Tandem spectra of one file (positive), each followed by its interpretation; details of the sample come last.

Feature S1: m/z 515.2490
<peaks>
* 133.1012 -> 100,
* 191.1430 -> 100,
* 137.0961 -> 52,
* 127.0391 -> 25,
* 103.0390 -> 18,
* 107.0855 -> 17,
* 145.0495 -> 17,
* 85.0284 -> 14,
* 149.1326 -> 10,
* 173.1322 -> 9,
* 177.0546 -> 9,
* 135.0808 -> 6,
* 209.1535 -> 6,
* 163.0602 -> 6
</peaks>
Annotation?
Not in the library, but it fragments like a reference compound (CC1=C(C=CC(C)OC2OC(CO)C(O)C(O)C2OC2OCC(O)(CO)C2O)C(C)(C)CC(=O)C1) offset by +12.0000 = +C. Likely C25H38O11, observed as [M+H]+. Treat the relationship as a lead only. Eluted at 235 s.
Peaks:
209.1535 C13H21O2+
191.1430 C13H19O+
173.1322 C13H17+
149.1326 C11H17+
145.0495 C6H9O4+
137.0961 C9H13O+
135.0808 C9H11O+
133.1012 C10H13+
107.0855 C8H11+
85.0284 C4H5O2+

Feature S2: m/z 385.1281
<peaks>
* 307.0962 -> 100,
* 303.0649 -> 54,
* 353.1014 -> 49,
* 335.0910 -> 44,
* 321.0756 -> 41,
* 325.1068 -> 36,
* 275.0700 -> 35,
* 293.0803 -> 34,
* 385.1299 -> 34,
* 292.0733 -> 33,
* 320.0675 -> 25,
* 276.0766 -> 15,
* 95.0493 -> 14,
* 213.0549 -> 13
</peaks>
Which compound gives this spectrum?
Ion C21H21O7+, likely [M+H]+ of C21H20O7; structure open. Confidence 0.97. Eluted at 235 s.
Peaks:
385.1299 C21H21O7+ (precursor)
353.1014 C20H17O6+ (CH4O lost)
335.0910 C20H15O5+ (CH6O2 lost)
325.1068 C19H17O5+ (C2H4O2 lost)
321.0756 C19H13O5+ (C2H8O2 lost)
320.0675 C19H12O5+•
307.0962 C19H15O4+ (C2H6O3 lost)
303.0649 C19H11O4+ (C2H10O3 lost)
293.0803 C18H13O4+ (C3H8O3 lost)
292.0733 C18H12O4+•
275.0700 C18H11O3+
213.0549 C13H9O3+
95.0493 C6H7O+
Ranked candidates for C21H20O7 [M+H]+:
0.06 COC(=O)C=Cc1ccc2c(c1)C(C(=O)OC)C(c1ccc(O)c(OC)c1)O2
0.05 COc1cc(C=CC(C)=O)cc(-c2cc(C=CC(=O)O)cc(OC)c2O)c1O
0.89 not listed

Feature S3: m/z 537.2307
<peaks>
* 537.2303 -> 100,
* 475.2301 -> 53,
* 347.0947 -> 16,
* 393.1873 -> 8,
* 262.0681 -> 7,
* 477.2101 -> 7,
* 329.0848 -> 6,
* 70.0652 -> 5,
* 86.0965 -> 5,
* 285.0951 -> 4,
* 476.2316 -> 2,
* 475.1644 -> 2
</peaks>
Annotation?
Ion C25H38NaO11+, likely [M+Na]+ of C25H38O11; structure open. Confidence 0.95. Eluted at 235 s.
Peaks:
537.2303 C25H38NaO11+ (precursor)
477.2101 C23H34NaO9+ (C2H4O2 lost)
475.2301 C24H36NaO8+ (CH2O3 lost)
393.1873 C19H30NaO7+
347.0947 C12H20NaO10+
329.0848 C12H18NaO9+
285.0951 C11H18NaO7+
262.0681 C10H14O8+•
Ranked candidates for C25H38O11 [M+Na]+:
0.15 CC1=CC(=O)CC(C)(C)C1C=CC(C)OC1OC(COC(=O)CC(C)(O)CC(=O)O)C(O)C(O)C1O (in silico)
0.85 not listed

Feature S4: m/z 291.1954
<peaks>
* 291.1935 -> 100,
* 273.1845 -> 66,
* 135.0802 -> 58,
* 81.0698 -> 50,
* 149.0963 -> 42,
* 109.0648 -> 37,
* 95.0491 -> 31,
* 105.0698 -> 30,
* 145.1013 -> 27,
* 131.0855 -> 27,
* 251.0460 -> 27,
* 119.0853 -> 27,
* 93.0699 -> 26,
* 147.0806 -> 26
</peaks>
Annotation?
Unknown. Eluted at 235 s.

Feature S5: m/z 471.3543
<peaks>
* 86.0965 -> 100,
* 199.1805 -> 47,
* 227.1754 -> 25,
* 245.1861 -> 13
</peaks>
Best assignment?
Ion formula C24H47N4O5+; adduct and structure open. Confidence 1.00. Eluted at 236 s.
Peaks:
245.1861 C12H25N2O3+
227.1754 C12H23N2O2+
199.1805 C11H23N2O+
86.0965 C5H12N+

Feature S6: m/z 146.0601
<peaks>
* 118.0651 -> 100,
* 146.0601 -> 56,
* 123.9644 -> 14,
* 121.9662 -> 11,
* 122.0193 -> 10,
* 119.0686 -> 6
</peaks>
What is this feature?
Ion formula C9H8NO+; adduct and structure open. Confidence 1.00. Eluted at 237 s.
Peaks:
146.0601 C9H8NO+ (precursor)
118.0651 C8H8N+ (CO lost)

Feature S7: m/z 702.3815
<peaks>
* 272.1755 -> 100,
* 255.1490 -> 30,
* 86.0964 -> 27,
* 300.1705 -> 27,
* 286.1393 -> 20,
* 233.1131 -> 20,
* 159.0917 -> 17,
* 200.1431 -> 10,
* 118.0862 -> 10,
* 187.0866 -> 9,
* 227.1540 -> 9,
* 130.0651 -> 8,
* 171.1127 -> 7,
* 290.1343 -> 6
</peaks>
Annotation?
Ion C34H52N7O9+, likely [M+H]+ of C34H51N7O9; structure open. Confidence 0.98. Eluted at 238 s.
Peaks:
300.1705 C17H22N3O2+
290.1343 C11H20N3O6+
286.1393 C12H20N3O5+
272.1755 C16H22N3O+
255.1490 C16H19N2O+
233.1131 C9H17N2O5+
227.1540 C15H19N2+
200.1431 C14H18N+
187.0866 C11H11N2O+
171.1127 C8H15N2O2+
159.0917 C10H11N2+
130.0651 C9H8N+
118.0862 C5H12NO2+
86.0964 C5H12N+

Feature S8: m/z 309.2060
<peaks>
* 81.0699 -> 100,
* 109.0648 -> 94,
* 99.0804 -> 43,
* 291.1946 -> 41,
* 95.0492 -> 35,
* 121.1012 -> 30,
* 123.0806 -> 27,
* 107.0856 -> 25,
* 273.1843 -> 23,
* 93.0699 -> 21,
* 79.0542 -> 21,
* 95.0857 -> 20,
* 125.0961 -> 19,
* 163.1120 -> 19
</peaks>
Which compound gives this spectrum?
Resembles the [M+H-H2O]+ spectrum of FA 18:3;O2 (m/z 293.2111); the precursor differs by +O. That gives C18H29O4+. The link is tentative. Eluted at 239 s.
Peaks:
291.1946 C18H27O3+ (H2O lost)
163.1120 C11H15O+
125.0961 C8H13O+
123.0806 C8H11O+
121.1012 C9H13+
109.0648 C7H9O+
107.0856 C8H11+
99.0804 C6H11O+
95.0857 C7H11+
95.0492 C6H7O+
93.0699 C7H9+
81.0699 C6H9+
79.0542 C6H7+

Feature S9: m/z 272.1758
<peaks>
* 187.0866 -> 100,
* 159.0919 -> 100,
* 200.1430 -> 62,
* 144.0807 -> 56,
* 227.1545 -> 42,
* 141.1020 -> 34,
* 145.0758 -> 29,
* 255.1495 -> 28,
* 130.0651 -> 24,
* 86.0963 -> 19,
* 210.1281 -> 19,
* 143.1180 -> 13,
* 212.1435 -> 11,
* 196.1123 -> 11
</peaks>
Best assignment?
Ion formula C16H22N3O+; adduct and structure open. Confidence 0.94. Eluted at 240 s.
Peaks:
255.1495 C16H19N2O+ (NH3 lost)
227.1545 C15H19N2+ (CH3NO lost)
212.1435 C15H18N+ (CH4N2O lost)
210.1281 C15H16N+ (CH6N2O lost)
200.1430 C14H18N+ (C2H4N2O lost)
196.1123 C14H14N+ (C2H8N2O lost)
187.0866 C11H11N2O+ (C5H11N lost)
159.0919 C10H11N2+
145.0758 C9H9N2+
144.0807 C10H10N+
143.1180 C7H15N2O+
141.1020 C7H13N2O+
130.0651 C9H8N+
86.0963 C5H12N+

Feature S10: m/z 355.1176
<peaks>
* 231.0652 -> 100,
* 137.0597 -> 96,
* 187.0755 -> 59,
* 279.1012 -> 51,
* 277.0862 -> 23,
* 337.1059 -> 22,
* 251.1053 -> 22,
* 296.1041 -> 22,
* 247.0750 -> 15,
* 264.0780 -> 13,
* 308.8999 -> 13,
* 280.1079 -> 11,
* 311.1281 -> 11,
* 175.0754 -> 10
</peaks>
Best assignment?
Ion formula C20H19O6+; adduct and structure open. Confidence 1.00. Eluted at 249 s.
Peaks:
337.1059 C20H17O5+ (H2O lost)
311.1281 C19H19O4+ (CO2 lost)
296.1041 C18H16O4+•
279.1012 C18H15O3+ (C2H4O3 lost)
277.0862 C18H13O3+ (C2H6O3 lost)
264.0780 C17H12O3+•
247.0750 C17H11O2+
231.0652 C13H11O4+
187.0755 C12H11O2+
175.0754 C11H11O2+
137.0597 C8H9O2+
Ranked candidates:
0.07 COc1cc(C2OC(=O)C3C(c4ccc(O)c(OC)c4)OCC23)ccc1O as [M+H-H2O]+
0.06 COc1cc(C2c3cc(O)c(OC)cc3C(O)C3COC(=O)C23)ccc1O as [M+H-H2O]+
0.03 COc1cc(C2=C3C(=O)OCC3Cc3cc(OC)c(O)cc32)ccc1O as [M+H]+ (in silico)
0.84 not listed

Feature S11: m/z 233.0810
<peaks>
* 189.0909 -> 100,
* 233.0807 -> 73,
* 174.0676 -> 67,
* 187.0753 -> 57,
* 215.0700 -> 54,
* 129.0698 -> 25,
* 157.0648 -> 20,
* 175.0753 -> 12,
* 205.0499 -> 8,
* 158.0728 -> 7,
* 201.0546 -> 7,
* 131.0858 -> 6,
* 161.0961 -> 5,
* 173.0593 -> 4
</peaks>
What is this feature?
Ion formula C13H13O4+; adduct and structure open. Confidence 1.00. Eluted at 249 s.
Peaks:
233.0807 C13H13O4+ (precursor)
215.0700 C13H11O3+ (H2O lost)
205.0499 C11H9O4+ (C2H4 lost)
201.0546 C12H9O3+ (CH4O lost)
189.0909 C12H13O2+ (CO2 lost)
187.0753 C12H11O2+ (CH2O2 lost)
175.0753 C11H11O2+ (C2H2O2 lost)
174.0676 C11H10O2+•
173.0593 C11H9O2+ (C2H4O2 lost)
161.0961 C11H13O+ (C2O3 lost)
157.0648 C11H9O+ (C2H4O3 lost)
131.0858 C10H11+
129.0698 C10H9+

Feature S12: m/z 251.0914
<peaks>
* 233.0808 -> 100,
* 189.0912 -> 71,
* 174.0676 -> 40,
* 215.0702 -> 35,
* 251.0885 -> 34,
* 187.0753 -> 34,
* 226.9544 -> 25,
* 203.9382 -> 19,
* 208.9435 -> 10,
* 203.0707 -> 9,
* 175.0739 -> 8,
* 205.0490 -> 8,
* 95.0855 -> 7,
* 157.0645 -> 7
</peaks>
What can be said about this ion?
Ion C13H15O5+, likely [M+H]+ of C13H14O5; structure open. Confidence 0.93. Eluted at 250 s.
Peaks:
251.0885 C13H15O5+ (precursor)
233.0808 C13H13O4+ (H2O lost)
215.0702 C13H11O3+ (2 H2O lost)
205.0490 C11H9O4+ (C2H6O lost)
203.0707 C12H11O3+ (CH4O2 lost)
189.0912 C12H13O2+ (CH2O3 lost)
187.0753 C12H11O2+ (CH2O2 + H2O lost)
174.0676 C11H10O2+•
157.0645 C11H9O+ (C2H6O4 lost)
95.0855 C7H11+
Ranked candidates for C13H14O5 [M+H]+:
0.06 Citrinin, CC1=C2C(=COC(C)C2C)C(=O)C(C(=O)O)=C1O
0.04 Clearanol H, C=C1OC(=O)c2c(O)cc(OC)c(CO)c2C1C
0.90 not listed

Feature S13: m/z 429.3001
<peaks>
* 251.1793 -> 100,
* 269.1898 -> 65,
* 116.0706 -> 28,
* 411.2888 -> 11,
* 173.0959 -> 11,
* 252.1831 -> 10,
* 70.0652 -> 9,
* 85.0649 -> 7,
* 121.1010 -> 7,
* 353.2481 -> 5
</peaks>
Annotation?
Ion formula C27H41O4+; adduct and structure open. Confidence 1.00. Eluted at 253 s.
Peaks:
411.2888 C27H39O3+ (H2O lost)
353.2481 C24H33O2+ (C3H8O2 lost)
269.1898 C19H25O+
251.1793 C19H23+
173.0959 C12H13O+
121.1010 C9H13+
85.0649 C5H9O+

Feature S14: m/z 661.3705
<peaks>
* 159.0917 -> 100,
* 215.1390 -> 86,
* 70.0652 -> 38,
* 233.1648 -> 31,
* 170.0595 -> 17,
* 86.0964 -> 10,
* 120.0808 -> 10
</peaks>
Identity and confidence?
Ion C36H49N6O6+, likely [M+H]+ of C36H48N6O6; structure open. Likely class: Polypeptides. Confidence 0.99. Eluted at 254 s.
Peaks:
233.1648 C14H21N2O+
215.1390 C10H19N2O3+
170.0595 C11H8NO+
159.0917 C10H11N2+
120.0808 C8H10N+
86.0964 C5H12N+
70.0652 C4H8N+

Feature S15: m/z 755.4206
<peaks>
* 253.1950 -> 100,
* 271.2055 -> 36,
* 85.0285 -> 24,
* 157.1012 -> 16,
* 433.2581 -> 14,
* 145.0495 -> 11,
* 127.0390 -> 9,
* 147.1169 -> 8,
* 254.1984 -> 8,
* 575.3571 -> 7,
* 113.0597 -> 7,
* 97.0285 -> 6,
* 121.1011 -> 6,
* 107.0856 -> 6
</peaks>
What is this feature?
Ion C39H63O14+, likely [M+H]+ of C39H62O14; structure open. Likely class: Steroids and steroid derivatives. Confidence 0.98. Eluted at 255 s.
Peaks:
575.3571 C33H51O8+
433.2581 C25H37O6+
271.2055 C19H27O+
253.1950 C19H25+
157.1012 C12H13+
147.1169 C11H15+
145.0495 C6H9O4+
127.0390 C6H7O3+
121.1011 C9H13+
113.0597 C6H9O2+
107.0856 C8H11+
97.0285 C5H5O2+
85.0285 C4H5O2+

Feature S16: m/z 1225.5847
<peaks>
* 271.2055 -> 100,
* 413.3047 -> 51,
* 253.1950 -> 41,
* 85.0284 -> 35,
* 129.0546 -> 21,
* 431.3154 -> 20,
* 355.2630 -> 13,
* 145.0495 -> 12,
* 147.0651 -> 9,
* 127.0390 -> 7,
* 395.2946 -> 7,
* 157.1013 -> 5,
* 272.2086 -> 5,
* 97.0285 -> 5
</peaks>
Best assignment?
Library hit: CC1OC(OC2C(CO)OC(OC3CCC4(C)C(=CCC5C4CCC4(C)C5CC5OC6(CCC(C)(COC7OC(CO)C(O)C(O)C7O)O6)C(C)C54)C3)C(OC3OC(CO)C(O)C(OC4OC(CO)C(O)C(O)C4O)C3O)C2O)C(O)C(O)C1O; C57H92O28; [M+H]+. No standard was run, so an isomer is possible. Eluted at 256 s.
Peaks:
431.3154 C27H43O4+
413.3047 C27H41O3+
395.2946 C27H39O2+
355.2630 C24H35O2+
271.2055 C19H27O+
253.1950 C19H25+
157.1013 C12H13+
147.0651 C6H11O4+
145.0495 C6H9O4+
129.0546 C6H9O3+
127.0390 C6H7O3+
97.0285 C5H5O2+
85.0284 C4H5O2+

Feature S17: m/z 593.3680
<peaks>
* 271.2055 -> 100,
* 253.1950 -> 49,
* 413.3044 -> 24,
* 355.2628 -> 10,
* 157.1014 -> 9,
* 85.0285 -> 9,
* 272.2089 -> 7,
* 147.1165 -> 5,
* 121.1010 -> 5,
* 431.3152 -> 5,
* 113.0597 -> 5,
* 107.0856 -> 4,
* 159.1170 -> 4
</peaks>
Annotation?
Ion C33H53O9+, likely [M+H]+ of C33H52O9; structure open. Confidence 0.92. Eluted at 257 s.
Peaks:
431.3152 C27H43O4+
413.3044 C27H41O3+
355.2628 C24H35O2+
271.2055 C19H27O+
253.1950 C19H25+
159.1170 C12H15+
157.1014 C12H13+
147.1165 C11H15+
121.1010 C9H13+
113.0597 C6H9O2+
107.0856 C8H11+
85.0285 C4H5O2+

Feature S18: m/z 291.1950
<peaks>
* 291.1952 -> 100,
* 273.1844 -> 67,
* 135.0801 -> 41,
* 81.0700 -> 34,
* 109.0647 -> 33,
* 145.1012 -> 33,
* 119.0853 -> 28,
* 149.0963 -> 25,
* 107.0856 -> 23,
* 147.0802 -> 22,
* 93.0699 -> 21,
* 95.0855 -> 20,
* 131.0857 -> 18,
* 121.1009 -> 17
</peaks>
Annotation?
Level 3: related to the [M+H]+ ion of 8-[3-oxo-2-[(E)-pent-2-enyl]cyclopenten-1-yl]octanoic acid, CCC=CCC1=C(CCCCCCCC(=O)O)CCC1=O, with -H2 (-2.0157 Da). Ion C18H27O3+, neutral C18H26O3. The formula is firmer than the structure. Eluted at 259 s.
Peaks:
291.1952 C18H27O3+ (precursor)
273.1844 C18H25O2+ (H2O lost)
149.0963 C10H13O+
147.0802 C10H11O+
145.1012 C11H13+
135.0801 C9H11O+
131.0857 C10H11+
121.1009 C9H13+
119.0853 C9H11+
109.0647 C7H9O+
107.0856 C8H11+
95.0855 C7H11+
93.0699 C7H9+
81.0700 C6H9+

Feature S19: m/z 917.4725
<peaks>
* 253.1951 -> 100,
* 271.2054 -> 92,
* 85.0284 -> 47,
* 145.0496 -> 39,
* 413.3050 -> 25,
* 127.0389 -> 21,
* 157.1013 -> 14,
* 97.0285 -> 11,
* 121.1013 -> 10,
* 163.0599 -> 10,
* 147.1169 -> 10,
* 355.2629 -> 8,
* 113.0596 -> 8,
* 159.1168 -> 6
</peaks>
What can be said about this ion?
Ion formula C45H73O19+; adduct and structure open. Confidence 1.00. Eluted at 260 s.
Peaks:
413.3050 C27H41O3+
355.2629 C24H35O2+
271.2054 C19H27O+
253.1951 C19H25+
163.0599 C6H11O5+
159.1168 C12H15+
157.1013 C12H13+
147.1169 C11H15+
145.0496 C6H9O4+
127.0389 C6H7O3+
121.1013 C9H13+
113.0596 C6H9O2+
97.0285 C5H5O2+
85.0284 C4H5O2+

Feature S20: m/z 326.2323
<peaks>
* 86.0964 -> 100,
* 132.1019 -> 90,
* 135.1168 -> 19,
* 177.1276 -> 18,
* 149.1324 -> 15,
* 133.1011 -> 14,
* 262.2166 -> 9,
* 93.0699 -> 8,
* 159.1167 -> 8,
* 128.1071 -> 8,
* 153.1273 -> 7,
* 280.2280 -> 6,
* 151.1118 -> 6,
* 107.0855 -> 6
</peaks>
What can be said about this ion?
Ion C18H32NO4+, likely [M+H]+ of C18H31NO4; structure open. Confidence 0.70. Eluted at 260 s.
Peaks:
280.2280 C17H30NO2+ (CH2O2 lost)
262.2166 C17H28NO+ (CH2O2 + H2O lost)
177.1276 C12H17O+
159.1167 C12H15+
153.1273 C10H17O+
151.1118 C10H15O+
149.1324 C11H17+
135.1168 C10H15+
133.1011 C10H13+
132.1019 C6H14NO2+
128.1071 C7H14NO+
107.0855 C8H11+
93.0699 C7H9+
86.0964 C5H12N+
Ranked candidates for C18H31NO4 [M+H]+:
0.21 N-<9,10-dihydrojasmonoyl>-(S)-isoleucine, CCCCCC1C(=O)CCC1CC(=O)NC(C(=O)O)C(C)CC
0.79 not listed

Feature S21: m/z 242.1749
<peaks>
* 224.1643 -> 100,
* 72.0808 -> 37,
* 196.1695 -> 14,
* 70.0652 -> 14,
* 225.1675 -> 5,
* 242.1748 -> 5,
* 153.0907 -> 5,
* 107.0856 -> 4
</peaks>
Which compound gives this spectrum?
Ion C13H24NO3+, likely [M+H]+ of C13H23NO3; structure open. Confidence 0.98. Eluted at 261 s.
Peaks:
242.1748 C13H24NO3+ (precursor)
224.1643 C13H22NO2+ (H2O lost)
196.1695 C12H22NO+ (CH2O2 lost)
153.0907 C9H13O2+ (C4H11NO lost)
107.0856 C8H11+
72.0808 C4H10N+
70.0652 C4H8N+
Ranked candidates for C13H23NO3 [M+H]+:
0.20 O=C(O)CCCCCCCC(=O)N1CCCC1 (in silico)
0.80 not listed

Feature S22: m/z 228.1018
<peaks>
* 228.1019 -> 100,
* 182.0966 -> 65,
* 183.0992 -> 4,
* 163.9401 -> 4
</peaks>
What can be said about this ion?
Ion formula C14H14NO2+; adduct and structure open. Confidence 0.99. Eluted at 261 s.
Peaks:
228.1019 C14H14NO2+ (precursor)
182.0966 C13H12N+ (CH2O2 lost)

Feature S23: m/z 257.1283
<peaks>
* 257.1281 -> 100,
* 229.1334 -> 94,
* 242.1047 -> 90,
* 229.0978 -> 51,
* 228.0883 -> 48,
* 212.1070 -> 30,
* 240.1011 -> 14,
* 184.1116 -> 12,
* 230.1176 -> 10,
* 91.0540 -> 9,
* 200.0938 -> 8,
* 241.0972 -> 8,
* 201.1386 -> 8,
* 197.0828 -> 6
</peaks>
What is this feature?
Ion formula C15H17N2O2+; adduct and structure open. Confidence 1.00. Eluted at 263 s.
Peaks:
257.1281 C15H17N2O2+ (precursor)
242.1047 C14H14N2O2+•
241.0972 C14H13N2O2+ (CH4 lost)
240.1011 C15H14NO2+ (NH3 lost)
230.1176 C14H16NO2+ (HCN lost)
229.1334 C14H17N2O+ (CO lost)
229.0978 C13H13N2O2+ (C2H4 lost)
212.1070 C14H14NO+ (CH3NO lost)
201.1386 C13H17N2+ (C2O2 lost)
184.1116 C13H14N+ (C2H3NO2 lost)
91.0540 C7H7+

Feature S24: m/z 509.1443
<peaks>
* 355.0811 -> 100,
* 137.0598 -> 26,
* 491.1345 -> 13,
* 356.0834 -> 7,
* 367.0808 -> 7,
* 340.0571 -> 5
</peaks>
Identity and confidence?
Ion formula C27H25O10+; adduct and structure open. Confidence 0.98. Eluted at 266 s.
Peaks:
491.1345 C27H23O9+ (H2O lost)
367.0808 C20H15O7+
355.0811 C19H15O7+
137.0598 C8H9O2+

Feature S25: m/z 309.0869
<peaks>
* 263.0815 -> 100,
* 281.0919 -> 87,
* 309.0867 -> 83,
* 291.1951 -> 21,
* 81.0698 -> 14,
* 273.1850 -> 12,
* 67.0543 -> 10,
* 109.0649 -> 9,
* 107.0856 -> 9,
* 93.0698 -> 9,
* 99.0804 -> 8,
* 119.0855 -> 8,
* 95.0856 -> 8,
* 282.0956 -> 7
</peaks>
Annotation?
Ion C17H13N2O4+, likely [M+H]+ of C17H12N2O4; structure open. Confidence 0.94. Eluted at 268 s.
Peaks:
309.0867 C17H13N2O4+ (precursor)
281.0919 C16H13N2O3+ (CO lost)
263.0815 C16H11N2O2+ (CH2O2 lost)
67.0543 C5H7+
Ranked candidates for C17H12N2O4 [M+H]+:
0.47 Flazin, O=C(O)c1cc2c([nH]c3ccccc32)c(-c2ccc(CO)o2)n1
0.07 O=C(O)c1ccc2c(=O)n3c(c(O)c2n1)-c1ccccc1CC3
0.46 not listed

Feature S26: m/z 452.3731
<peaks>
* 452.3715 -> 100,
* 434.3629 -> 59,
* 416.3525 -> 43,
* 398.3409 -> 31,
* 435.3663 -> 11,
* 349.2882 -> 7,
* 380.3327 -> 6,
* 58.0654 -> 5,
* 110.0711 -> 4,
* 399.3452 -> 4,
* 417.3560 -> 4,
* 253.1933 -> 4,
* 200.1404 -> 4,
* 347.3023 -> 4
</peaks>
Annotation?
Ion formula C27H50NO4+; adduct and structure open. Likely class: Steroids and steroid derivatives. Confidence 1.00. Eluted at 271 s.
Peaks:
452.3715 C27H50NO4+ (precursor)
434.3629 C27H48NO3+ (H2O lost)
416.3525 C27H46NO2+ (2 H2O lost)
398.3409 C27H44NO+ (3 H2O lost)
349.2882 C26H37+
58.0654 C3H8N+

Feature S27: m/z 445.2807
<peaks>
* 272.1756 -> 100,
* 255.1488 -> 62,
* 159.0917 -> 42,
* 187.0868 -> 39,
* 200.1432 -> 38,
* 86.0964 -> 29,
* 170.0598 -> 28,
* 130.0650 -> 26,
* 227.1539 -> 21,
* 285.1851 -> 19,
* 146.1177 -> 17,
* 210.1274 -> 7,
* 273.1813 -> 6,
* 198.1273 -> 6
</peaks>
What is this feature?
Ion C24H37N4O4+, likely [M+H]+ of C24H36N4O4; structure open. Confidence 0.97. Eluted at 272 s.
Peaks:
285.1851 C19H25O2+
272.1756 C16H22N3O+
255.1488 C16H19N2O+
227.1539 C15H19N2+
210.1274 C15H16N+
200.1432 C14H18N+
198.1273 C14H16N+
187.0868 C11H11N2O+
170.0598 C11H8NO+
159.0917 C10H11N2+
146.1177 C7H16NO2+
130.0650 C9H8N+
86.0964 C5H12N+

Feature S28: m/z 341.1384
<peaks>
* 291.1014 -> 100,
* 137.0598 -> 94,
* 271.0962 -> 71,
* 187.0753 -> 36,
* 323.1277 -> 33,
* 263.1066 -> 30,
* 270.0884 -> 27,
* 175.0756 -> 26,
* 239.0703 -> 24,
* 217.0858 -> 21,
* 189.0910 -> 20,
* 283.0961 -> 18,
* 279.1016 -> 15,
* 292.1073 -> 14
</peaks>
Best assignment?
Ion formula C20H21O5+; adduct and structure open. Confidence 1.00. Eluted at 272 s.
Peaks:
323.1277 C20H19O4+ (H2O lost)
291.1014 C19H15O3+ (CH6O2 lost)
283.0961 C17H15O4+ (C3H6O lost)
279.1016 C18H15O3+ (C2H6O2 lost)
271.0962 C16H15O4+ (C4H6O lost)
270.0884 C16H14O4+•
263.1066 C18H15O2+ (C2H6O3 lost)
239.0703 C15H11O3+
217.0858 C13H13O3+
189.0910 C12H13O2+
187.0753 C12H11O2+
175.0756 C11H11O2+
137.0598 C8H9O2+

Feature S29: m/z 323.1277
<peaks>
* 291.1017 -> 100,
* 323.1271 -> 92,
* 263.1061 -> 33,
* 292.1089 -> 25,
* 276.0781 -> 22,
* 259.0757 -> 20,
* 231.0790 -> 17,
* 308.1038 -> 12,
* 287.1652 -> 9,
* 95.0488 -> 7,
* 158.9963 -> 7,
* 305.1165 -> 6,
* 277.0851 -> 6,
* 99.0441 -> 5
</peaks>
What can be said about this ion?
Ion formula C20H19O4+; adduct and structure open. Confidence 1.00. Eluted at 274 s.
Peaks:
323.1271 C20H19O4+ (precursor)
308.1038 C19H16O4+•
305.1165 C20H17O3+ (H2O lost)
292.1089 C19H16O3+•
291.1017 C19H15O3+ (CH4O lost)
277.0851 C18H13O3+ (C2H6O lost)
276.0781 C18H12O3+•
263.1061 C18H15O2+ (C2H4O2 lost)
259.0757 C18H11O2+ (C2H8O2 lost)
99.0441 C5H7O2+
95.0488 C6H7O+

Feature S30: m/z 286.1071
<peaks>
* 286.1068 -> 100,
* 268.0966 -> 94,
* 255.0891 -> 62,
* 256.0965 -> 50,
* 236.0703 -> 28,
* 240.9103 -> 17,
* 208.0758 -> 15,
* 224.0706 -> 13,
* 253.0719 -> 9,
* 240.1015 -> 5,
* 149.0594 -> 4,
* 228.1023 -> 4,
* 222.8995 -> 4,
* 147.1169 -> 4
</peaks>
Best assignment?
Ion C16H16NO4+, likely [M+H]+ of C16H15NO4; structure open. Confidence 0.98. Eluted at 274 s.
Peaks:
286.1068 C16H16NO4+ (precursor)
268.0966 C16H14NO3+ (H2O lost)
256.0965 C15H14NO3+ (CH2O lost)
255.0891 C15H13NO3+•
240.1015 C15H14NO2+ (CH2O2 lost)
236.0703 C15H10NO2+ (CH6O2 lost)
228.1023 C14H14NO2+ (C2H2O2 lost)
224.0706 C14H10NO2+ (C2H6O2 lost)
208.0758 C14H10NO+ (C2H6O3 lost)
149.0594 C9H9O2+

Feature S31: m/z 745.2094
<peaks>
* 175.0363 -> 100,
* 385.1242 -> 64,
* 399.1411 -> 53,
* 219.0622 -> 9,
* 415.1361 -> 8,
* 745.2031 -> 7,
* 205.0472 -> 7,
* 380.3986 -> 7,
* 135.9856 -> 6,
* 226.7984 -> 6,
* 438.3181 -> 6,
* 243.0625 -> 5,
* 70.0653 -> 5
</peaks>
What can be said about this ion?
Unknown. Eluted at 274 s.

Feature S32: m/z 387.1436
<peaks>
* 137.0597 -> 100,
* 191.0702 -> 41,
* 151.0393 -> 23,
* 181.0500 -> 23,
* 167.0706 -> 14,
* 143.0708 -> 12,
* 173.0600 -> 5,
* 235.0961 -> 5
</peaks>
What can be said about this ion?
Ion formula C21H23O7+; adduct and structure open. Confidence 1.00. Eluted at 276 s.
Peaks:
235.0961 C13H15O4+
191.0702 C11H11O3+
181.0500 C9H9O4+
173.0600 C11H9O2+
167.0706 C9H11O3+
151.0393 C8H7O3+
143.0708 C7H11O3+
137.0597 C8H9O2+

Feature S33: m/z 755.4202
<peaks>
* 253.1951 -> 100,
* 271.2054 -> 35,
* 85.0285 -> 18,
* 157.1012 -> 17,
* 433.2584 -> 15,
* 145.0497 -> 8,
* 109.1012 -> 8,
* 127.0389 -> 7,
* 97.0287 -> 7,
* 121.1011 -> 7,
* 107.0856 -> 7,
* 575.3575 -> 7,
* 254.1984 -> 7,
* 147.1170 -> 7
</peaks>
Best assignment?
Ion C39H63O14+, likely [M+H]+ of C39H62O14; structure open. Likely class: Steroids and steroid derivatives. Confidence 0.97. Eluted at 276 s.
Peaks:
575.3575 C33H51O8+
433.2584 C25H37O6+
271.2054 C19H27O+
253.1951 C19H25+
157.1012 C12H13+
147.1170 C11H15+
145.0497 C6H9O4+
127.0389 C6H7O3+
121.1011 C9H13+
109.1012 C8H13+
107.0856 C8H11+
97.0287 C5H5O2+
85.0285 C4H5O2+

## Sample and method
Study organism: Mammalia
Mass spectrometer: Q Exactive
Extract: 50% methanol
Method: LC-MS/MS, Q Exactive, DDA
Material: in vitro digested food
Title: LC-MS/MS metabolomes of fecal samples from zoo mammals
Keywords: Feces
